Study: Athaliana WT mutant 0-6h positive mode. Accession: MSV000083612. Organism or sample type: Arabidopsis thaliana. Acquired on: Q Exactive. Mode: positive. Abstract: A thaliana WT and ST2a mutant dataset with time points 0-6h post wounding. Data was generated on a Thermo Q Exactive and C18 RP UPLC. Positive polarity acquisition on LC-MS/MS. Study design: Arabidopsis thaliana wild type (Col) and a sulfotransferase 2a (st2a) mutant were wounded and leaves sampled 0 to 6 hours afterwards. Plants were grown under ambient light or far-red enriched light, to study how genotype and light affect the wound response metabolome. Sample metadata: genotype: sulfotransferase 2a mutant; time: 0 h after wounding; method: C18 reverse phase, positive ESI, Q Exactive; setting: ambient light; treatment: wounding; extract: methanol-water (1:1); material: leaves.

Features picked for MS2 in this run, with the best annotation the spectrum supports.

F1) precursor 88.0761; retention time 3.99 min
MINOR | 71.050 [C4H7O+], 53.039, 58.066, 53.003, 79.018
MAJOR | 60.045 [C2H6NO+], 88.076 [precursor], 70.066 [C4H8N+], 71.013, 56.965
-> Ion C4H10NO+, likely [M+H]+ of C4H9NO; structure open.
Chance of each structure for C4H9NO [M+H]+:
N-ethylacetamide, CCNC(C)=O: 0.41
3-methylazetidin-2-ol, CC1CNC1O: 0.06
1-methylazetidin-2-ol, CN1CCC1O: 0.06
2-methylazetidin-2-ol, CC1(O)CCN1: 0.04
something else: 0.43

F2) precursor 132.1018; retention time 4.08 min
MINOR | 55.055 [C4H7+], 61.011, 132.102 [precursor]
MAJOR | 86.097 [C5H12N+], 71.991, 69.071 [C5H9+]
-> Ion C6H14NO2+, likely [M+H]+ of C6H13NO2; structure open. Likely class: Carboxylic acids and derivatives.
Chance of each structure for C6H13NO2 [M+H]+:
Leucine, CC(C)CC(N)C(=O)O: 0.32
Isoleucine, CCC(C)C(N)C(=O)O: 0.08
something else: 0.60

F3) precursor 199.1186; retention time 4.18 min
MINOR | 70.066 [C4H8N+], 94.066, 74.097, 199.119 [precursor]
MAJOR | 96.081 [C6H10N+], 139.087 [C7H11N2O+], 113.071 [C5H9N2O+], 81.058, 79.055 [C6H7+], 68.050 [C4H6N+]
-> Ion C8H15N4O2+, likely [M+H]+ of C8H14N4O2; structure open.
Chance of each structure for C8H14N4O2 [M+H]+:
CC1NC(=O)NC2NC(=O)NC(C)C12: 0.11
something else: 0.89

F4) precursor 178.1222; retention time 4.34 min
MINOR | 134.060, 114.037, 71.991, 65.039
MAJOR | 91.055 [C7H7+], 178.123 [precursor], 119.049 [C8H7O+], 58.066 [C3H8N+]
-> Ion formula C11H16NO+; adduct and structure open.
Chance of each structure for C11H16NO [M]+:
trimethyl-(2-oxo-1-phenylethyl)azanium, C[N+](C)(C)C(C=O)c1ccccc1: 0.09
(4-formylphenyl)methyl-trimethylazanium, C[N+](C)(C)Cc1ccc(C=O)cc1: 0.09
trimethyl(phenacyl)azanium, C[N+](C)(C)CC(=O)c1ccccc1: 0.07
something else: 0.75

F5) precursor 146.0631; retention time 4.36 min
MINOR | 75.027 [C3H7S+], 81.034 [C5H5O+], 53.039 [C4H5+], 70.066 [C4H8N+], 58.996 [C2H3S+], 146.060, 54.035 [C3H4N+], 129.037 [C6H9OS+], 118.065, 67.055, 85.011, 91.055
MAJOR | 55.055 [C4H7+], 61.011 [C2H5S+], 82.066 [C5H8N+], 65.006 [CH5OS+], 146.064 [precursor], 87.027 [C4H7S+], 101.042 [C5H9S+], 98.060 [C5H8NO+]
-> Ion formula C6H12NOS+; adduct and structure open. Likely class: Sulfoxides.

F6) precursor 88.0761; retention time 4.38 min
MINOR | 71.050 [C4H7O+], 71.013, 53.039
MAJOR | 60.045 [C2H6NO+], 70.066 [C4H8N+], 88.076 [precursor]
-> Ion C4H10NO+, likely [M+H]+ of C4H9NO; structure open.
Chance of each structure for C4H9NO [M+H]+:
N-ethylacetamide, CCNC(C)=O: 0.40
3-methylazetidin-2-ol, CC1CNC1O: 0.06
1-methylazetidin-2-ol, CN1CCC1O: 0.06
2-methylazetidin-2-ol, CC1(O)CCN1: 0.04
something else: 0.44

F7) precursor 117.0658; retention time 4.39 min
MINOR | 56.965, 71.069, 61.011, 100.112, 85.089, 92.952, 70.066, 60.045 [C2H6NO+], 59.061 [C2H7N2+], 59.050 [C3H7O+], 58.986
MAJOR | 75.056 [C2H7N2O+], 72.045 [C3H6NO+], 58.066 [C3H8N+]
-> Ion C4H9N2O2+, likely [M+H]+ of C4H8N2O2; structure open. Likely class: Carboxylic acids and derivatives.
Chance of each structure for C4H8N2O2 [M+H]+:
CC(=O)NNC(C)=O: 0.19
N-Acetylglycinamide, CC(=O)NCC(N)=O: 0.17
something else: 0.64

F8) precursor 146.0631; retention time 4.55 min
MINOR | 70.066 [C4H8N+], 75.027 [C3H7S+], 81.034 [C5H5O+], 129.037 [C6H9OS+], 53.039 [C4H5+], 58.996 [C2H3S+], 54.035 [C3H4N+], 67.055, 85.011, 72.045
MAJOR | 55.055 [C4H7+], 61.011 [C2H5S+], 82.066 [C5H8N+], 65.006 [CH5OS+], 146.063 [precursor], 87.027 [C4H7S+], 101.042 [C5H9S+], 98.060 [C5H8NO+]
-> Ion formula C6H12NOS+; adduct and structure open. Likely class: Sulfoxides.

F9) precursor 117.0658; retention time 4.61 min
MINOR | 58.066 [C3H8N+], 56.965, 59.061 [C2H7N2+], 70.066, 90.950, 91.060, 100.076, 70.022, 75.097
MAJOR | 75.056 [C2H7N2O+], 72.045 [C3H6NO+], 71.069, 100.112
-> Ion C4H9N2O2+, likely [M+H]+ of C4H8N2O2; structure open. Likely class: Carboxylic acids and derivatives.
Chance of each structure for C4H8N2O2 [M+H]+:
N-Acetylglycinamide, CC(=O)NCC(N)=O: 0.14
CC(=O)NNC(C)=O: 0.13
something else: 0.73

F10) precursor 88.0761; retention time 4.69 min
MINOR | 71.050 [C4H7O+], 71.013, 53.039 [C4H5+]
MAJOR | 60.045 [C2H6NO+], 70.066 [C4H8N+], 88.076 [precursor]
-> Ion C4H10NO+, likely [M+H]+ of C4H9NO; structure open.
Chance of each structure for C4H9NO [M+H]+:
N-ethylacetamide, CCNC(C)=O: 0.41
3-methylazetidin-2-ol, CC1CNC1O: 0.06
1-methylazetidin-2-ol, CN1CCC1O: 0.06
2-methylazetidin-2-ol, CC1(O)CCN1: 0.04
something else: 0.43

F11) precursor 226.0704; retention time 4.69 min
MINOR | 149.023 [C8H5O3+], 79.055 [C6H7+], 107.049 [C7H7O+], 144.044 [C9H6NO+], 135.044 [C8H7O2+], 145.028 [C9H5O2+], 65.039 [C5H5+], 191.034 [C10H7O4+], 208.060 [C10H10NO4+], 116.050 [C8H6N+], 120.045 [C7H6NO+], 119.049 [C8H7O+], 226.071 [precursor], 93.034, 84.960, 147.044, 117.034, 89.039
MAJOR | 180.065 [C9H10NO3+], 162.055 [C9H8NO2+], 209.044 [C10H9O5+], 167.034 [C8H7O4+], 134.060 [C8H8NO+], 163.039 [C9H7O3+], 106.065 [C7H8N+], 121.029 [C7H5O2+], 91.055 [C7H7+]
-> Ion C10H12NO5+, likely [M+H]+ of C10H11NO5; structure open. Likely class: Carboxylic acids and derivatives.
Chance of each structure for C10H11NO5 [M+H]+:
3-carboxytyrosine, NC(Cc1ccc(O)c(C(=O)O)c1)C(=O)O: 0.50
something else: 0.50

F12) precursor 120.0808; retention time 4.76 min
MINOR | 91.055 [C7H7+], 95.050, 77.039 [C6H5+], 105.045, 118.065
MAJOR | 120.081 [precursor], 103.055 [C8H7+], 93.070 [C7H9+]
-> Ion formula C8H10N+; adduct and structure open.

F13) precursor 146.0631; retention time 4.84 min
MINOR | 75.027 [C3H7S+], 70.066 [C4H8N+], 81.034 [C5H5O+], 58.996 [C2H3S+], 129.037 [C6H9OS+], 53.039 [C4H5+], 54.035 [C3H4N+], 118.065, 100.076
MAJOR | 55.055 [C4H7+], 61.011 [C2H5S+], 82.066 [C5H8N+], 65.006 [CH5OS+], 87.027 [C4H7S+], 146.063 [precursor], 101.042 [C5H9S+], 98.060 [C5H8NO+]
-> Ion formula C6H12NOS+; adduct and structure open. Likely class: Sulfoxides.

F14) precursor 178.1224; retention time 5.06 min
MINOR | 71.991, 133.052, 106.065 [C7H8N+], 160.039, 105.034 [C7H5O+], 88.022, 55.055, 79.055, 56.965, 144.055, 116.050, 95.050, 104.050, 65.039
MAJOR | 91.055 [C7H7+], 178.123 [precursor], 134.060 [C8H8NO+], 119.049 [C8H7O+], 132.044, 58.066 [C3H8N+], 107.049 [C7H7O+], 114.037
-> Ion formula C11H16NO+; adduct and structure open.

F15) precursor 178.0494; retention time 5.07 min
MINOR | 106.065 [C7H8N+], 160.039 [C9H6NO2+], 105.034 [C7H5O+], 55.055, 88.022, 79.055, 65.039, 56.965, 59.074, 150.014, 144.055
MAJOR | 91.055 [C7H7+], 134.060 [C8H8NO+], 119.049 [C8H7O+], 178.050 [precursor], 58.066, 132.044 [C8H6NO+], 107.049 [C7H7O+], 71.991, 114.037, 133.052 [C8H7NO+•]
-> Ion C9H8NO3+, likely [M+H]+ of C9H7NO3; structure open.

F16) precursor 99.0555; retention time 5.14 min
MINOR | 57.054, 58.029 [C2H4NO+], 82.066, 60.045 [C2H6NO+], 55.019 [C3H3O+], 58.066, 71.050, 67.021
MAJOR | 99.056 [precursor], 71.061 [C3H7N2+], 72.045 [C3H6NO+], 82.029 [C4H4NO+], 56.965, 54.035 [C3H4N+], 57.045 [C2H5N2+], 56.050 [C3H6N+]
-> Ion formula C4H7N2O+; adduct and structure open.

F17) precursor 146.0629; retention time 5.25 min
MINOR | 70.066 [C4H8N+], 118.065, 58.996 [C2H3S+], 81.034 [C5H5O+], 129.037 [C6H9OS+], 53.039 [C4H5+], 54.035 [C3H4N+], 117.057, 67.055, 91.055, 72.045, 80.050, 55.019, 100.076
MAJOR | 55.055 [C4H7+], 61.011 [C2H5S+], 82.066 [C5H8N+], 65.006 [CH5OS+], 101.042 [C5H9S+], 87.027 [C4H7S+], 146.063 [precursor], 98.060 [C5H8NO+], 146.060, 75.027 [C3H7S+]
-> Ion formula C6H12NOS+; adduct and structure open. Likely class: Sulfoxides.

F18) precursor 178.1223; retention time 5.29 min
MINOR | 104.050 [C7H6N+], 88.022, 55.055 [C4H7+], 160.039, 56.965, 65.039
MAJOR | 91.055 [C7H7+], 178.123 [precursor], 119.049 [C8H7O+], 58.066 [C3H8N+], 132.044, 114.037, 71.991
-> Ion formula C11H16NO+; adduct and structure open.
Chance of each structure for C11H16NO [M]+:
trimethyl-(2-oxo-1-phenylethyl)azanium, C[N+](C)(C)C(C=O)c1ccccc1: 0.09
(4-formylphenyl)methyl-trimethylazanium, C[N+](C)(C)Cc1ccc(C=O)cc1: 0.09
trimethyl(phenacyl)azanium, C[N+](C)(C)CC(=O)c1ccccc1: 0.07
something else: 0.75

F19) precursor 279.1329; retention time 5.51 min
MINOR | 117.034 [C8H5O+], 262.107 [C14H16NO4+], 89.108 [C4H13N2+], 173.023, 145.028 [C9H5O2+], 163.039 [C9H7O3+], 149.023, 279.134 [precursor], 244.097, 218.893, 214.922, 55.935
MAJOR | 191.034 [C10H7O4+], 72.081 [C4H10N+], 89.039 [C7H5+]
-> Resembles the [M+H]+ spectrum of Caffeoyl putrescin (NCCCCNC(=O)C=Cc1ccc(O)c(O)c1, m/z 251.1390); the precursor differs by +CO. Likely C14H18N2O4, observed as [M+H]+. The scaffold is a hypothesis.

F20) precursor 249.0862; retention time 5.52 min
MINOR | 142.065 [C10H8N+], 188.070 [C11H10NO2+], 170.060 [C11H8NO+], 91.055 [C7H7+], 84.960, 115.054 [C9H7+], 103.055 [C8H7+], 55.935, 146.060 [C9H8NO+], 70.029 [C3H4NO+], 116.050, 144.081, 56.965, 231.076, 160.075, 202.962, 143.073, 174.985, 185.071, 57.071
MAJOR | 130.065 [C9H8N+], 118.065 [C8H8N+], 159.092 [C10H11N2+], 205.097 [C11H13N2O2+], 88.040 [C3H6NO2+], 117.058 [C8H7N+•], 132.081 [C9H10N+]
-> Ion C12H13N2O4+, likely [M+H]+ of C12H12N2O4; structure open.
